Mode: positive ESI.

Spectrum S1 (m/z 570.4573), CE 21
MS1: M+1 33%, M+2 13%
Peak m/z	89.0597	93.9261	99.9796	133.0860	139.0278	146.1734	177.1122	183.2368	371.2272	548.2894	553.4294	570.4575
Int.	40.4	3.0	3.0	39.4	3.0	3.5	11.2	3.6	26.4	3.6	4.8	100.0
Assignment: Ion C29H64NO9+, likely [M+NH4]+ of C29H60O9; structure open. Class: Organooxygen compounds. Confidence 0.93. Retention 1607 s.
Possible structures for C29H60O9 [M+NH4]+ (probability): CCCCCCCCCCCC(C)OCCOCCOCCOCCOCCOCCOCCOCCO: 0.26 | CCCCCCCCCCCCCOCCOCCOCCOCCOCCOCCOCCOCCO: 0.14 | CCCCCCCCCCC(CC)OCCOCCOCCOCCOCCOCCOCCOCCO (in silico): 0.04 | CCCCCCC(CCCCCC)OCCOCCOCCOCCOCCOCCOCCOCCO (in silico): 0.03 | something else: 0.53
Peaks: 89.0597 C4H9O2+ | 133.0860 C6H13O3+ | 177.1122 C8H17O4+ | 371.2272 C16H35O9+ | 553.4294 C29H61O9+ loss of NH3 | 570.4575 C29H64NO9+ (precursor)

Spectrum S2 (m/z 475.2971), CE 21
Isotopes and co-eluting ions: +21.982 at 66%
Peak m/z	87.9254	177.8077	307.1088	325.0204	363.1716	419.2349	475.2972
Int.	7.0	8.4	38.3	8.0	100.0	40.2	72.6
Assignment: Ion C28H44O4P+, likely [M+H]+ of C28H43O4P; structure open. Confidence 0.96. Retention 1611 s.
Possible structures for C28H43O4P [M+H]+ (probability): bis(2,4-ditert-butylphenyl) hydrogen phosphate, CC(C)(C)c1ccc(OP(=O)(O)Oc2ccc(C(C)(C)C)cc2C(C)(C)C)c(C(C)(C)C)c1: 0.55 | something else: 0.45
Peaks: 307.1088 C16H20O4P+ | 363.1716 C20H28O4P+ | 419.2349 C24H36O4P+ loss of C4H8 | 475.2972 C28H44O4P+ (precursor)

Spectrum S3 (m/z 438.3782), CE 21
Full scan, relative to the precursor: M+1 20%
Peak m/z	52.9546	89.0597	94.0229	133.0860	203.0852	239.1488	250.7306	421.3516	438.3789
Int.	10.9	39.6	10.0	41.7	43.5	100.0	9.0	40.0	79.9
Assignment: Ion C23H52NO6+, likely [M+NH4]+ of C23H48O6; structure open. Class: Organooxygen compounds. Confidence 0.97. Retention 1614 s.
Possible structures for C23H48O6 [M+NH4]+ (probability): 2-[2-[2-[2-(2-tridecoxyethoxy)ethoxy]ethoxy]ethoxy]ethanol, CCCCCCCCCCCCCOCCOCCOCCOCCOCCO: 0.21 | something else: 0.79
Peaks: 239.1488 C10H23O6+ | 421.3516 C23H49O6+ loss of NH3 | 438.3789 C23H52NO6+ (precursor)

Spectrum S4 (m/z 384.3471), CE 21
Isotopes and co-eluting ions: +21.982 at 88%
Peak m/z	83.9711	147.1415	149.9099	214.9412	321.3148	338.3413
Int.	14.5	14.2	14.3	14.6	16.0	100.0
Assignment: Ion formula C23H46NO3+; adduct and structure open. Confidence 0.98. Retention 1617 s.
Peaks: 321.3148 C22H41O+ loss of CH5NO2 | 338.3413 C22H44NO+ loss of CH2O2

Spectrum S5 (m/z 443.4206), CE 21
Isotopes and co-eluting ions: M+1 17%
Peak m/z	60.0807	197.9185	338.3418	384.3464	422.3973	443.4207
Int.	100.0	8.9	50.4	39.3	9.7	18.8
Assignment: Ion formula C26H55N2O3+; adduct and structure open. Confidence 0.96. Retention 1629 s.
Peaks: 60.0807 C3H10N+ | 338.3418 C22H44NO+ | 384.3464 C23H46NO3+ loss of C3H9N | 443.4207 C26H55N2O3+ (precursor)

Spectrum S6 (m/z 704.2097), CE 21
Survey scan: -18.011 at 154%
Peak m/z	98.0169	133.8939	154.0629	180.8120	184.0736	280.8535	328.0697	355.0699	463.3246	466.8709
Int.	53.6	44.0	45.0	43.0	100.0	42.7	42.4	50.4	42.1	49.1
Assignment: Unassigned. Retention 1632 s.

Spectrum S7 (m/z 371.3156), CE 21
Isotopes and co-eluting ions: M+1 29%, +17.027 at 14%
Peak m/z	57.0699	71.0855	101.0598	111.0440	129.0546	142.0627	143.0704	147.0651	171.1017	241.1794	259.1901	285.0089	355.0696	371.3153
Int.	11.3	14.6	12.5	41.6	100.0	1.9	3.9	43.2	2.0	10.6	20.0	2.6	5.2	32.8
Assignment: Ion C22H43O4+, likely [M+H]+ of C22H42O4; structure open. Class: Fatty Acyls. Confidence 0.95. Retention 1647 s.
Possible structures for C22H42O4 [M+H]+ (probability): Di(2-ethylhexyl) adipate, CCCCC(CC)COC(=O)CCCCC(=O)OCC(CC)CCCC: 0.30 | bis(2,2,4-trimethylpentyl) hexanedioate, CC(C)CC(C)(C)COC(=O)CCCCC(=O)OCC(C)(C)CC(C)C: 0.05 | Dioctyl adipate, CCCCCCCCOC(=O)CCCCC(=O)OCCCCCCCC: 0.04 | something else: 0.61
Peaks: 57.0699 C4H9+ | 71.0855 C5H11+ | 101.0598 C5H9O2+ | 111.0440 C6H7O2+ | 129.0546 C6H9O3+ | 147.0651 C6H11O4+ | 241.1794 C14H25O3+ | 259.1901 C14H27O4+ | 371.3153 C22H43O4+ (precursor)

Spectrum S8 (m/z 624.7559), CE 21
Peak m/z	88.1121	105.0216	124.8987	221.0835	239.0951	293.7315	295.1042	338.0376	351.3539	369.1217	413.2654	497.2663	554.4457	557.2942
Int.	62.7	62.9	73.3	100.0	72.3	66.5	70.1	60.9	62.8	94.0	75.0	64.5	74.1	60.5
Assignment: No confident match or formula. Retention 1651 s.

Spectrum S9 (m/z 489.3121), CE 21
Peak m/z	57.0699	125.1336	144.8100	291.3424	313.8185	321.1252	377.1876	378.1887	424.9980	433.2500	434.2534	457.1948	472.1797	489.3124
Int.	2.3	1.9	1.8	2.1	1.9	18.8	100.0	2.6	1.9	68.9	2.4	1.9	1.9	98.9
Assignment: Ion C29H46O4P+, likely [M+H]+ of C29H45O4P; structure open. Confidence 0.90. Retention 1653 s.
Possible structures for C29H45O4P [M+H]+ (probability): bis(2,4-ditert-butylphenyl) methyl phosphate, COP(=O)(Oc1ccc(C(C)(C)C)cc1C(C)(C)C)Oc1ccc(C(C)(C)C)cc1C(C)(C)C: 0.20 | something else: 0.80
Peaks: 321.1252 C17H22O4P+ | 377.1876 C21H30O4P+ | 433.2500 C25H38O4P+ loss of C4H8 | 489.3124 C29H46O4P+ (precursor)

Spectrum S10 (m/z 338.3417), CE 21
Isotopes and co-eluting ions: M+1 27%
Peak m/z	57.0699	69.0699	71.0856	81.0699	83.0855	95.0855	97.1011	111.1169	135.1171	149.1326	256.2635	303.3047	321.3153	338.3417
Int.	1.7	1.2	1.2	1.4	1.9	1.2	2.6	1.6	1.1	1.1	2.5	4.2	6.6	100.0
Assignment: Ion C22H44NO+, likely [M+H]+ of C22H43NO; structure open. Class: Fatty Acyls. Confidence 0.99. Retention 1657 s.
Peaks: 57.0699 C4H9+ | 69.0699 C5H9+ | 71.0856 C5H11+ | 81.0699 C6H9+ | 83.0855 C6H11+ | 95.0855 C7H11+ | 97.1011 C7H13+ | 111.1169 C8H15+ | 135.1171 C10H15+ | 149.1326 C11H17+ | 256.2635 C16H34NO+ loss of C6H10 | 303.3047 C22H39+ loss of H2O + NH3 | 321.3153 C22H41O+ loss of NH3 | 338.3417 C22H44NO+ (precursor)

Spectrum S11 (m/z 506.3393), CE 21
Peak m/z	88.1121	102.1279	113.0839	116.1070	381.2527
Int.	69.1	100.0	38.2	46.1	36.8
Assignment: Ion formula C29H49NO4P+; adduct and structure open. This ion alone may not settle the call. Confidence 0.96. Retention 1660 s.

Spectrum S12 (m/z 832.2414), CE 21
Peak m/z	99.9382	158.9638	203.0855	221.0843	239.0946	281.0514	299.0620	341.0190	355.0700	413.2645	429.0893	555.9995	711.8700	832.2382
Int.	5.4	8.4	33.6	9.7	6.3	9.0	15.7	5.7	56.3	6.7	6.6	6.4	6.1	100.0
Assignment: Not annotated. Retention 1671 s.

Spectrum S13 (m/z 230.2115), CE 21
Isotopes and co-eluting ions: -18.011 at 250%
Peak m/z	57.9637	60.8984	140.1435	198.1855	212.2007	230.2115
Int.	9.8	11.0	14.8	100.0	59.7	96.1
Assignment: Ion C13H28NO2+, likely [M+H]+ of C13H27NO2; structure open. Confidence 0.89. Retention 1673 s.
Peaks: 140.1435 C9H18N+ loss of C4H10O2 | 198.1855 C12H24NO+ loss of CH4O | 212.2007 C13H26NO+ loss of H2O | 230.2115 C13H28NO2+ (precursor)

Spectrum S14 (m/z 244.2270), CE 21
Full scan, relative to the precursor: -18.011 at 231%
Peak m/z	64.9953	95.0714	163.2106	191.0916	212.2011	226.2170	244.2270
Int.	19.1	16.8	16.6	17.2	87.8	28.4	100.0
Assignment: Ion formula C14H30NO2+; adduct and structure open. Confidence 0.94. Retention 1676 s.
Peaks: 212.2011 C13H26NO+ loss of CH4O | 226.2170 C14H28NO+ loss of H2O | 244.2270 C14H30NO2+ (precursor)

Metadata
Species: Homo sapiens; human cytomegalovirus
Mass spectrometer: Thermo Orbitrap Exploris 240
Study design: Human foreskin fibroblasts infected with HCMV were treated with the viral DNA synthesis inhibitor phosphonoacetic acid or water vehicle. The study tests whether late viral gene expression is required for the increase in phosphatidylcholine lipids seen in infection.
Material: cultured primary fibroblast cells
Dose: 100 ug/mL
Time: 72 hours post infection
Method: positive mode, reversed phase C18
Strain: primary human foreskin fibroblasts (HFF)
Treatment: HCMV infection with phosphonoacetic acid
Project: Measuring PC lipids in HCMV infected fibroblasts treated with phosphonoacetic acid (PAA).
